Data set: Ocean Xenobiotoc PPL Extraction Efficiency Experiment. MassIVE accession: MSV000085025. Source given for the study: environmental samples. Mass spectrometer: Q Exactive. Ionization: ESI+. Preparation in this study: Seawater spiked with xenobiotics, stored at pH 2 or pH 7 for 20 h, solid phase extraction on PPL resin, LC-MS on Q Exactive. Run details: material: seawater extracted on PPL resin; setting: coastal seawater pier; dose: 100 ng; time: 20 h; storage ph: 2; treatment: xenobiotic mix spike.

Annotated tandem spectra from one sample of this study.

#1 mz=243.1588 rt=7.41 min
207.1379;1.00 = C13H19O2+ (2 H2O lost)|161.1324;0.57 = C12H17+ (CH6O4 lost)|183.1379;0.48 = C11H19O2+ (C2H4O2 lost)|123.1170;0.46 = C9H15+|179.1430;0.38 = C12H19O+ (CH2O2 + H2O lost)|211.1327;0.33|81.0705;0.32 = C6H9+|95.0860;0.30 = C7H11+|107.0858;0.27 = C8H11+|147.1168;0.26 = C11H15+ (C2H8O4 lost)
Call: Level 3: related to the [M+H]+ ion of 12-hydroxyjasmonic acid, O=C(O)CC1CCC(=O)C1CC=CCCO, with +CH4 (+16.0313 Da). Formula C13H22O4, [M+H]+. Treat the relationship as a lead only.

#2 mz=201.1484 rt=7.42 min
81.0704;1.00 = C6H9+|137.1325;0.88 = C10H17+ (CH2O2 + H2O lost)|95.0860;0.87 = C7H11+|147.1168;0.69 = C11H15+ (3 H2O lost)|201.1485;0.31 = C11H21O3+ precursor|93.0703;0.27 = C7H9+|97.1016;0.19|165.1274;0.18 = C11H17O+ (2 H2O lost)|119.0857;0.18 = C9H11+ (C2H10O3 lost)|105.0703;0.17 = C8H9+ (C3H12O3 lost)
Call: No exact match. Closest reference: FA 12:2;O2 ([M+H]+ 229.1434), shifted by -27.9949 (-CO). Ion C11H21O3+, neutral C11H20O3. The scaffold is a hypothesis.

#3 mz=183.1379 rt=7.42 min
81.0704;1.00 = C6H9+|95.0860;0.94 = C7H11+ (C4H8O2 lost)|123.0806;0.59|109.0651;0.47 = C7H9O+ (C4H10O lost)|137.1325;0.40 = C10H17+ (CH2O2 lost)|93.0703;0.23 = C7H9+ (C4H10O2 lost)|123.1169;0.22 = C9H15+ (C2H4O2 lost)|113.9639;0.21|147.1168;0.19 = C11H15+ (2 H2O lost)|107.0858;0.19 = C8H11+ (C3H8O2 lost)
Call: The ion is C11H19O2+. Co-elutes with 1, which gives this ion as a fragment: possibly formed in the source.

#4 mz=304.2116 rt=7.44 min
223.1692;1.00 = C14H23O2+ (CH7NO3 lost)|187.1481;0.38 = C14H19+|95.0860;0.25 = C7H11+|205.1587;0.23 = C14H21O+ (CH9NO4 lost)|269.1747;0.20 = C15H25O4+ (H2O + NH3 lost)|251.1639;0.19 = C15H23O3+ (2 H2O + NH3 lost)|81.0705;0.14 = C6H9+|121.1014;0.12|109.1015;0.11 = C8H13+|233.1535;0.07 = C15H21O2+ (H9NO3 lost)
Call: C15H30NO5+; most likely C15H26O5 as [M+NH4]+. No structure assigned.

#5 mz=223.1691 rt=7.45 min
95.0860;1.00 = C7H11+|81.0705;0.93 = C6H9+|163.1117;0.54 = C11H15O+ (C3H8O lost)|121.1014;0.47|107.0859;0.45 = C8H11+|191.1065;0.45|109.1015;0.45 = C8H13+|145.1012;0.39 = C11H13+ (C3H10O2 lost)|93.0704;0.32 = C7H9+|205.1223;0.31
Call: The ion is C14H23O2+. Possibly an in-source product of 4.

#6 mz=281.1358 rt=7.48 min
281.1364;1.00 = C13H22NaO5+ precursor|123.0806;0.22|263.1645;0.18|161.0960;0.13 = C11H13O+|245.1534;0.12|203.1068;0.11 = C13H15O2+ (H7NaO3 lost)|147.0804;0.11 = C10H11O+|121.1014;0.11|133.1012;0.11|221.1162;0.10 = C11H18NaO3+ (C2H4O2 lost)
Call: The ion is C13H22NaO5+. Another ion of the same compound would help confirm this.

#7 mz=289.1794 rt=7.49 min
289.1800;1.00 = C18H25O3+ precursor|149.0961;0.99 = C10H13O+|231.1379;0.67 = C15H19O2+ (C3H6O lost)|271.1697;0.54 = C18H23O2+ (H2O lost)|213.1275;0.40 = C15H17O+ (C3H8O2 lost)|95.0860;0.37 = C7H11+|176.1155;0.35|190.1671;0.34|194.1256;0.28|173.0961;0.25 = C12H13O+
Call: The ion is C18H25O3+.

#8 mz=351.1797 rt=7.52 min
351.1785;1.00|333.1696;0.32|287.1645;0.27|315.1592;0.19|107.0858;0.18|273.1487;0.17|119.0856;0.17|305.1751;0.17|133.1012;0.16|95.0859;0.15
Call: No annotation.

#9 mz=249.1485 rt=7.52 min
249.1478;1.00 = C15H21O3+ precursor|119.0858;0.90 = C9H11+|203.1430;0.69 = C14H19O+ (CH2O2 lost)|165.0910;0.44 = C10H13O2+ (C5H8O lost)|231.1379;0.30 = C15H19O2+ (H2O lost)|175.1117;0.25 = C12H15O+ (C3H6O2 lost)|185.1325;0.21 = C14H17+ (CH2O2 + H2O lost)|161.1325;0.21 = C12H17+ (C3H4O3 lost)|161.0960;0.21 = C11H13O+ (C4H8O2 lost)|133.1013;0.19
Call: C15H21O3+; most likely C15H20O3 as [M+H]+. No structure assigned.

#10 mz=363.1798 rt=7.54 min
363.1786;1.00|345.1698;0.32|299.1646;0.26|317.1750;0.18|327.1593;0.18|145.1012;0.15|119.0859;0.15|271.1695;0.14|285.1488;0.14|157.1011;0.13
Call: No confident match or formula.

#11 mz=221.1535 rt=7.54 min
163.1117;1.00 = C11H15O+ (C3H6O lost)|145.1012;0.60 = C11H13+ (C3H8O2 lost)|123.0806;0.17|121.1014;0.16|105.0703;0.12 = C8H9+|161.0961;0.12 = C11H13O+ (C3H8O lost)|221.1524;0.08 = C14H21O2+ precursor|133.1013;0.07|119.0858;0.06 = C9H11+|179.1067;0.06 = C11H15O2+ (C3H6 lost)
Call: The ion is C14H21O2+.

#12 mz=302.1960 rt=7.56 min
253.1433;1.00 = C14H21O4+ (CH7NO lost)|235.1328;0.68 = C14H19O3+ (CH9NO2 lost)|217.1223;0.23 = C14H17O2+ (CH11NO3 lost)|121.1014;0.19|99.0445;0.12 = C5H7O2+|123.0806;0.11|97.0653;0.11 = C6H9O+|167.1066;0.11 = C10H15O2+|193.1223;0.11 = C12H17O2+|101.0601;0.10 = C5H9O2+
Call: The ion is C15H28NO5+.

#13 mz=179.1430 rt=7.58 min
179.1428;1.00 = C12H19O+ precursor|133.1013;0.76|161.1325;0.67 = C12H17+ (H2O lost)|119.0857;0.54 = C9H11+ (C3H8O lost)|95.0860;0.41 = C7H11+ (C5H8O lost)|161.0961;0.40|105.0702;0.37 = C8H9+ (C4H10O lost)|107.0859;0.35 = C8H11+ (C4H8O lost)|93.0703;0.31 = C7H9+ (C5H10O lost)|135.1168;0.28 = C10H15+ (C2H4O lost)
Call: The ion is C12H19O+.

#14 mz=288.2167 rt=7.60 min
235.1692;1.00 = C15H23O2+ (2 H2O + NH3 lost)|189.1121;0.97 = C9H17O4+ (C6H13N lost)|125.0963;0.62 = C8H13O+|193.1223;0.57 = C12H17O2+ (C3H13NO2 lost)|189.1639;0.53 = C14H21+ (CH9NO4 lost)|171.1017;0.52 = C9H15O3+|253.1801;0.45 = C15H25O3+ (H2O + NH3 lost)|109.1014;0.44 = C8H13+|111.0444;0.41 = C6H7O2+|95.0860;0.36 = C7H11+
Call: The ion is C15H30NO4+.

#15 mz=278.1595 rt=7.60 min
129.0911;1.00 = C7H13O2+|143.0703;0.54 = C7H11O3+|111.0807;0.39 = C7H11O+|175.0965;0.34 = C8H15O4+|115.0392;0.31 = C5H7O3+|125.0598;0.29 = C7H9O2+|157.0859;0.24 = C8H13O3+|87.0446;0.11 = C4H7O2+|97.0652;0.11 = C6H9O+|211.0964;0.09 = C11H15O4+ (CH9NO2 lost)
Call: Best ion formula, uncertain: C12H24NO6+.

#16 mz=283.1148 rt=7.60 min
123.0806;1.00|283.1151;1.00 = C12H20NaO6+ precursor|265.1799;0.28|247.1692;0.14|219.1741;0.13|223.1318;0.12|205.1586;0.10|121.1013;0.10|191.1066;0.09 = C12H15O2+ (H5NaO4 lost)|137.0961;0.09 = C9H13O+
Call: The ion is C12H20NaO6+. Another ion of the same compound would help confirm this.

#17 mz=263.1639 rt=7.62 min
263.1638;1.00 = C16H23O3+ precursor|245.1541;0.28 = C16H21O2+ (H2O lost)|217.1223;0.18 = C14H17O2+ (C2H6O lost)|203.1067;0.17 = C13H15O2+ (C3H8O lost)|161.0959;0.17 = C11H13O+|119.0858;0.16 = C9H11+|135.0442;0.16 = C8H7O2+|245.1175;0.16|133.1014;0.16|203.1431;0.14 = C14H19O+ (C2H4O2 lost)
Call: The ion is C16H23O3+.

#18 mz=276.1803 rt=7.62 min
195.1014;1.00 = C11H15O3+ (C2H11NO2 lost)|111.0443;0.88 = C6H7O2+|149.0960;0.70 = C10H13O+|227.1275;0.58 = C12H19O4+ (CH7NO lost)|177.0909;0.16 = C11H13O2+ (C2H13NO3 lost)|181.1221;0.15 = C11H17O2+ (C2H9NO3 lost)|121.1013;0.14|131.0855;0.11 = C10H11+|107.0858;0.06 = C8H11+|143.0701;0.05 = C7H11O3+
Call: C13H26NO5+; most likely C13H22O5 as [M+NH4]+. No structure assigned.
Ranked candidates for C13H22O5 [M+NH4]+: dimethyl 6-oxoundecanedioate, COC(=O)CCCCC(=O)CCCCC(=O)OC 24%; other 76%

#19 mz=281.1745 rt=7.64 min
263.1640;1.00 = C16H23O3+ (H2O lost)|281.1717;0.82|121.1013;0.47|245.1535;0.44 = C16H21O2+ (2 H2O lost)|235.1691;0.40 = C15H23O2+ (CH2O2 lost)|139.1118;0.39 = C9H15O+|161.0951;0.37|151.1118;0.29 = C10H15O+|133.1013;0.28|123.0807;0.28
Call: The ion is C16H25O4+.
Ranked candidates for C16H24O4 [M+H]+: CC1CCCC=CC2CC(O)CC2C(O)C=CC(=O)O1 6%; cyclohexadecane-1,2,9,10-tetrone, O=C1CCCCCCC(=O)C(=O)CCCCCCC1=O 3%; other 91%

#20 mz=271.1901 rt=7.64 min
149.1325;1.00 = C11H17+|109.1015;0.82 = C8H13+|189.1637;0.32 = C14H21+ (CH6O4 lost)|217.1588;0.26 = C15H21O+ (3 H2O lost)|95.0860;0.25 = C7H11+|107.0859;0.23 = C8H11+|119.0858;0.23 = C9H11+|235.1691;0.21 = C15H23O2+ (2 H2O lost)|253.1796;0.20 = C15H25O3+ (H2O lost)|115.0756;0.19 = C6H11O2+
Call: C15H27O4+; most likely C15H26O4 as [M+H]+. No structure assigned.

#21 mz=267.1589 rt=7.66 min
207.1379;1.00 = C13H19O2+ (C2H4O2 lost)|267.1595;0.59 = C15H23O4+ precursor|249.1495;0.55 = C15H21O3+ (H2O lost)|235.1327;0.40 = C14H19O3+ (CH4O lost)|121.1014;0.33|221.1531;0.32|133.1013;0.30|107.0859;0.28 = C8H11+|119.0858;0.27 = C9H11+|93.0704;0.27 = C7H9+
Call: The ion is C15H23O4+.

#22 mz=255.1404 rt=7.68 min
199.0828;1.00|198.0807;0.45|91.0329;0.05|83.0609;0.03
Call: No confident match or formula.

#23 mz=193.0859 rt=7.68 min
193.0860;1.00 = C11H13O3+ precursor|151.0754;0.88 = C9H11O2+ (C2H2O lost)|133.0649;0.15 = C9H9O+ (C2H4O2 lost)|133.1013;0.13|105.0703;0.11 = C8H9+ (C3H4O3 lost)|119.0858;0.10 = C9H11+ (C2H2O3 lost)|147.1169;0.10|175.0755;0.10 = C11H11O2+ (H2O lost)|165.1275;0.09|95.0496;0.08 = C6H7O+ (C5H6O2 lost)
Call: The ion is C11H13O3+.

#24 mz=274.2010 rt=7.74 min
161.1325;1.00 = C12H17+|143.0703;0.68 = C7H11O3+|207.1379;0.65 = C13H19O2+ (CH9NO2 lost)|95.0860;0.63 = C7H11+|225.1484;0.43 = C13H21O3+ (CH7NO lost)|123.0806;0.38|165.1274;0.34 = C11H17O+|81.0705;0.33 = C6H9+|175.0965;0.31 = C8H15O4+ (C6H13N lost)|111.0807;0.28 = C7H11O+
Call: The ion is C14H28NO4+.

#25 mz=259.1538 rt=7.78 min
195.1014;1.00 = C11H15O3+ (C2H8O2 lost)|213.1119;0.80 = C11H17O4+ (C2H6O lost)|131.0855;0.65 = C10H11+|153.0908;0.63 = C9H13O2+|149.0960;0.59 = C10H13O+|167.1065;0.48 = C10H15O2+ (C3H8O3 lost)|121.1013;0.38|107.0858;0.26 = C8H11+|139.1116;0.25 = C9H15O+|125.0961;0.25 = C8H13O+
Call: C13H23O5+; most likely C13H22O5 as [M+H]+. No structure assigned.

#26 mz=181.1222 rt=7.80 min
181.1221;1.00 = C11H17O2+ precursor|135.1168;0.22 = C10H15+ (CH2O2 lost)|163.1116;0.18 = C11H15O+ (H2O lost)|107.0858;0.14 = C8H11+ (C3H6O2 lost)|121.1013;0.10|95.0859;0.07 = C7H11+ (C4H6O2 lost)|123.0805;0.06|145.1011;0.06 = C11H13+ (2 H2O lost)|93.0703;0.05 = C7H9+ (C4H8O2 lost)|139.0753;0.04 = C8H11O2+ (C3H6 lost)
Call: Neutral formula C11H16O2 ([M+H]+); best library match Dihydroactinidiolide, SMILES CC1(C)CCCC2(C)OC(=O)C=C12.

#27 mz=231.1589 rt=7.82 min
149.1324;1.00 = C11H17+ (CH6O4 lost)|231.1588;0.44 = C12H23O4+ precursor|167.1429;0.41 = C11H19O+ (CH2O2 + H2O lost)|83.0860;0.32 = C6H11+|93.0703;0.28 = C7H9+|81.0704;0.27 = C6H9+|107.0858;0.23 = C8H11+|97.0652;0.19 = C6H9O+|159.1167;0.18 = C12H15+ (H8O4 lost)|111.0807;0.17 = C7H11O+
Call: Dodecanedioic acid, C12H22O4, [M+H]+, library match (level 2). SMILES O=C(O)CCCCCCCCCCC(=O)O Lipid shorthand: FA 12:1;O2. Branching and double-bond position are not determined by this spectrum.

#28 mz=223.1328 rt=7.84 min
223.1327;1.00 = C13H19O3+ precursor|167.0703;0.60 = C9H11O3+ (C4H8 lost)|109.1015;0.43 = C8H13+|149.0597;0.30 = C9H9O2+ (C4H10O lost)|107.0859;0.23 = C8H11+|165.1274;0.21 = C11H17O+ (C2H2O2 lost)|147.1168;0.17 = C11H15+ (C2H4O3 lost)|123.0806;0.17|121.1013;0.17|163.1117;0.15 = C11H15O+ (C2H4O2 lost)
Call: The ion is C13H19O3+.

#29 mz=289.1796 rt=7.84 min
151.0754;1.00 = C9H11O2+|109.0651;0.53 = C7H9O+|289.1795;0.23 = C18H25O3+ precursor|109.1015;0.22 = C8H13+|95.0496;0.19 = C6H7O+|175.0754;0.09 = C11H11O2+|137.0962;0.09 = C9H13O+|271.1687;0.08|231.1379;0.07 = C15H19O2+ (C3H6O lost)|254.1832;0.07
Call: The ion is C18H25O3+.

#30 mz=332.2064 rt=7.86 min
233.1171;1.00 = C14H17O3+ (C2H13NO3 lost)|265.1432;0.39 = C15H21O4+ (CH9NO2 lost)|205.1222;0.38 = C13H17O2+|251.1275;0.26 = C14H19O4+ (C2H11NO2 lost)|187.1117;0.20 = C13H15O+|215.1066;0.17 = C14H15O2+|159.1167;0.10 = C12H15+|151.1117;0.10 = C10H15O+|169.1011;0.07 = C13H13+|137.0960;0.07 = C9H13O+
Call: C16H30NO6+; most likely C16H26O6 as [M+NH4]+. No structure assigned.

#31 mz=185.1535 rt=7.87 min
109.1015;1.00 = C8H13+ (C3H8O2 lost)|111.0807;0.77 = C7H11O+ (C4H10O lost)|107.0859;0.70 = C8H11+ (C3H10O2 lost)|81.0705;0.69 = C6H9+|125.0963;0.69 = C8H13O+ (C3H8O lost)|149.1325;0.67 = C11H17+ (2 H2O lost)|93.0704;0.56 = C7H9+ (C4H12O2 lost)|167.1431;0.55 = C11H19O+ (H2O lost)|123.1170;0.50 = C9H15+ (C2H6O2 lost)|83.0861;0.48 = C6H11+
Call: C11H21O2+; most likely C11H20O2 as [M+H]+. No structure assigned.

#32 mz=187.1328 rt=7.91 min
109.1015;1.00 = C8H13+ (C2H6O3 lost)|127.1118;0.28 = C8H15O+ (C2H4O2 lost)|155.1065;0.14 = C9H15O2+ (CH4O lost)|137.0960;0.08 = C9H13O+ (CH6O2 lost)
Call: C10H19O3+; most likely C10H18O3 as [M+H]+. No structure assigned.

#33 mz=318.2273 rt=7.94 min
237.1848;1.00 = C15H25O2+ (CH7NO3 lost)|265.1797;0.56 = C16H25O3+ (2 H2O + NH3 lost)|139.0753;0.40 = C8H11O2+|201.1637;0.37 = C15H21+|219.1743;0.35 = C15H23O+ (CH9NO4 lost)|95.0860;0.30 = C7H11+|153.0909;0.26 = C9H13O2+|109.1015;0.26 = C8H13+|283.1903;0.25 = C16H27O4+ (H2O + NH3 lost)|81.0705;0.24 = C6H9+
Call: The ion is C16H32NO5+.

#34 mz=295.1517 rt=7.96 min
295.1520;1.00 = C14H24NaO5+ precursor|123.0806;0.24|133.1012;0.08|277.1803;0.08|95.0860;0.07 = C7H11+|107.0859;0.07 = C8H11+|121.1014;0.07|119.0857;0.07 = C9H11+|175.1118;0.06 = C12H15O+|235.1320;0.06
Call: The ion is C14H24NaO5+. Another ion of the same compound would help confirm this.

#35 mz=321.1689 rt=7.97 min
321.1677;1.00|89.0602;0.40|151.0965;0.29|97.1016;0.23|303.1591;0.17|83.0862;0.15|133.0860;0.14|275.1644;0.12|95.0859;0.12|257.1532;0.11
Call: Unassigned.

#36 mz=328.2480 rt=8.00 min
158.1176;1.00 = C8H16NO2+|328.2483;0.92 = C18H34NO4+ precursor|176.1281;0.50 = C8H18NO3+|140.1070;0.47 = C8H14NO+|170.1540;0.40 = C10H20NO+|141.0910;0.30 = C8H13O2+|123.0806;0.26|95.0860;0.25 = C7H11+|153.1274;0.18 = C10H17O+|98.0969;0.15 = C6H12N+
Call: The ion is C18H34NO4+.

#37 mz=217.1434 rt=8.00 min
139.1117;1.00 = C9H15O+ (C2H6O3 lost)|121.1014;0.84|217.1430;0.32 = C11H21O4+ precursor|81.0705;0.26 = C6H9+|93.0704;0.25 = C7H9+|149.0960;0.19 = C10H13O+ (CH8O3 lost)|97.1016;0.16 = C7H13+|97.0652;0.14 = C6H9O+|111.1171;0.13 = C8H15+|95.0860;0.13 = C7H11+
Call: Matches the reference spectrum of 10-Methoxy-10-oxodecanoic acid. Formula C11H20O4, ion [M+H]+, structure COC(=O)CCCCCCCCC(=O)O. Lipid shorthand: FA 10:1;O2 methyl ester.

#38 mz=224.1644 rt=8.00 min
224.1644;1.00 = C13H22NO2+ precursor|206.1539;0.72 = C13H20NO+ (H2O lost)|164.1068;0.24 = C10H14NO+ (C3H8O lost)|150.0267;0.07|81.0705;0.05 = C6H9+|178.1217;0.05|137.1326;0.04 = C10H17+ (C3H5NO2 lost)|152.1070;0.04 = C9H14NO+ (C4H8O lost)|95.0859;0.04 = C7H11+|163.0994;0.04
Call: The ion is C13H22NO2+.
